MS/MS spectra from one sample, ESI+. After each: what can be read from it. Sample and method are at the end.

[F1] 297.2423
- Abundant (50-100%): 279.2301 [C18H31O2+ (H2O lost)]
- Less abundant (10-50%): 109.1022 [C8H13+] 123.1184 [C9H15+] 137.1338 [C10H17+] 153.1244 169.1238 [C10H17O2+] 183.1425
- Low abundance (0-10%): 107.0850 [C8H11+] 233.2323 277.2177
Identity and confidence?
Composition C18H33O3+; not identified further. (p = 0.99). Retention time: 6.6 min.

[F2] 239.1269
- Abundant (50-100%): 163.0740 [C10H11O2+ (C3H8O2 lost)]
- Less abundant (10-50%): 105.0330 [C7H5O+]
- Low abundance (0-10%): 95.0144 [C5H3O2+] 117.0907 [C6H13O2+] 141.1100 147.0690 164.0676 181.1679 217.0866 239.1295 [C13H19O4+ precursor]
Annotation?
Likely formula C13H18O4 ([M+H]+, ion C13H19O4+). (p = 0.96). Retention time: 5.3 min.
Possible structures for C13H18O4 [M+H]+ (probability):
1-(2-hydroxypropoxy)propan-2-yl benzoate, CC(O)COCC(C)OC(=O)c1ccccc1 30%
3-(3-hydroxypropoxy)propyl benzoate, O=C(OCCCOCCCO)c1ccccc1 12%
2-(2-hydroxypropoxy)propyl benzoate, CC(O)COC(C)COC(=O)c1ccccc1 6%
1-(1-hydroxypropan-2-yloxy)propan-2-yl benzoate, CC(CO)OCC(C)OC(=O)c1ccccc1 6%
2-(1-hydroxypropan-2-yloxy)propyl benzoate, CC(CO)OC(C)COC(=O)c1ccccc1 3%
something else 43%

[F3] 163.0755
- Abundant (50-100%): 105.0353 [C7H5O+ (C3H6O lost)] 163.0757 [C10H11O2+ precursor]
- Less abundant (10-50%): 105.0010
What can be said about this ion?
Composition C10H11O2+; not identified further. Possibly formed in the source. (p = 1.00). Retention time: 5.4 min.

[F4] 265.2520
- Abundant (50-100%): 265.2507 [C18H33O+ precursor]
- Less abundant (10-50%): 121.1031 [C9H13+] 247.2431 [C18H31+ (H2O lost)]
- Low abundance (0-10%): 95.0886 97.1009 [C7H13+] 109.0970 111.0817 [C7H11O+] 111.1127 135.1145 164.1470
Which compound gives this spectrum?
Composition C18H33O+; not identified further. (p = 0.99). Retention time: 6.5 min.

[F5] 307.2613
- Abundant (50-100%): 95.0858 [C7H11+] 307.2633 [C20H35O2+ precursor]
- Less abundant (10-50%): 109.1016 [C8H13+] 123.1140 137.1327 [C10H17+] 187.1415
- Low abundance (0-10%): 193.1408 195.1360 [C12H19O2+] 223.1370 289.2370
Which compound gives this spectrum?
Composition C20H35O2+; not identified further. Likely class: Fatty Acyls. (p = 0.98). Retention time: 6.4 min.

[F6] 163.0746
- Abundant (50-100%): 163.0735
- Less abundant (10-50%): 105.0340 [C7H5O+ (C3H6O lost)]
- Low abundance (0-10%): 106.0376 121.0952
Annotation?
Composition C10H11O2+; not identified further. (p = 0.99). Retention time: 6.0 min.
Possible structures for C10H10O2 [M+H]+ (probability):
Allyl benzoate, C=CCOC(=O)c1ccccc1 13%
1-(7-methoxycyclohepta-1,3,4,6-tetraen-1-yl)ethanone, COC1=CC=C=CC=C1C(C)=O 9%
Benzoylacetone, CC(=O)CC(=O)c1ccccc1 8%
1-hexa-1,3,5-triynoxybutan-2-ol, C#CC#CC#COCC(O)CC 5%
[6-(2-methoxyethenyl)cyclohexa-2,4-dien-1-ylidene]methanone, COC=CC1C=CC=CC1=C=O 4%
something else 61%

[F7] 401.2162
- Abundant (50-100%): 169.0122 [C7H5O5+] 187.0243 [C7H7O6+] 215.0197 [C8H7O7+] 271.0785 [C12H15O7+]
- Less abundant (10-50%): 123.0071 141.0183 [C6H5O4+] 159.0252 243.0891 [C11H15O6+] 272.0835 299.1451
Annotation?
Likely formula C20H32O8 ([M+H]+, ion C20H33O8+). Likely class: Carboxylic acids and derivatives. (p = 0.97). Retention time: 6.3 min.

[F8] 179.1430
- Abundant (50-100%): 179.1425 [C12H19O+ precursor]
- Less abundant (10-50%): 119.0868 [C9H11+ (C3H8O lost)] 161.1330 [C12H17+ (H2O lost)]
- Low abundance (0-10%): 93.0692 [C7H9+ (C5H10O lost)] 95.0800 107.0793 125.0585 135.1158 [C10H15+ (C2H4O lost)] 136.1223 162.1420
What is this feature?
Composition C12H19O+; not identified further. (p = 1.00). Retention time: 5.5 min.

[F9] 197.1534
- Abundant (50-100%): 161.1330 [C12H17+ (2 H2O lost)] 179.1419 [C12H19O+ (H2O lost)] 197.1544 [C12H21O2+ precursor]
- Less abundant (10-50%): 83.0862 [C6H11+] 95.0860 [C7H11+] 105.0327 127.0792 137.1298 180.1498
- Low abundance (0-10%): 141.0928 [C8H13O2+ (C4H8 lost)]
What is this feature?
Composition C12H21O2+; not identified further. (p = 1.00). Retention time: 5.5 min.

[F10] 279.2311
- Abundant (50-100%): 279.2324 [C18H31O2+ precursor]
- Less abundant (10-50%): 95.0856 [C7H11+] 109.0999 [C8H13+] 181.1242 [C11H17O2+ (C7H14 lost)]
- Low abundance (0-10%): 123.1180 [C9H15+] 137.1319 [C10H17+] 191.1411 [C13H19O+ (C5H12O lost)] 209.1581 223.1564 261.2032
Which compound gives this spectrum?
Composition C18H31O2+; not identified further. (p = 0.91). Retention time: 5.8 min.

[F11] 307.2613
- Abundant (50-100%): 307.2646 [C20H35O2+ precursor]
- Less abundant (10-50%): 95.0857 [C7H11+] 109.1007 [C8H13+] 123.1039 123.1160 [C9H15+]
- Low abundance (0-10%): 81.0718 97.1034 111.1141 137.1314 [C10H17+] 237.1814
Identity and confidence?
Composition C20H35O2+; not identified further. (p = 0.98). Retention time: 6.5 min.

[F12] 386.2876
- Abundant (50-100%): 130.0497 [C5H8NO3+] 148.0600 [C5H10NO4+] 386.2873 [C21H40NO5+ precursor]
- Less abundant (10-50%): 102.0560 [C4H8NO2+]
- Low abundance (0-10%): 95.0817 239.2367 [C16H31O+] 368.2761
Which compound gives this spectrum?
C21H39NO5, [M+H]+, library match (level 2). SMILES OC(=O)C(CCC(=O)O)NC(=O)CCCCCCCCCCCCCCC Branching and double-bond position are not determined by this spectrum. Retention time: 6.4 min.

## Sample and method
Species: Homo sapiens
Instrument: maXis
Preparation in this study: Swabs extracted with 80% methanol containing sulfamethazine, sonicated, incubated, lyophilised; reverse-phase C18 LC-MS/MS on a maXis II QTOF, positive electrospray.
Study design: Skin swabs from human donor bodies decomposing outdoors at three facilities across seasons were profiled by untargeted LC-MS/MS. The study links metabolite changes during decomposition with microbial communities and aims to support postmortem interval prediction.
Material: skin swab
Treatment: decomposition of donor body outdoors
Extract: 80% methanol
Clinical group: deceased
Method: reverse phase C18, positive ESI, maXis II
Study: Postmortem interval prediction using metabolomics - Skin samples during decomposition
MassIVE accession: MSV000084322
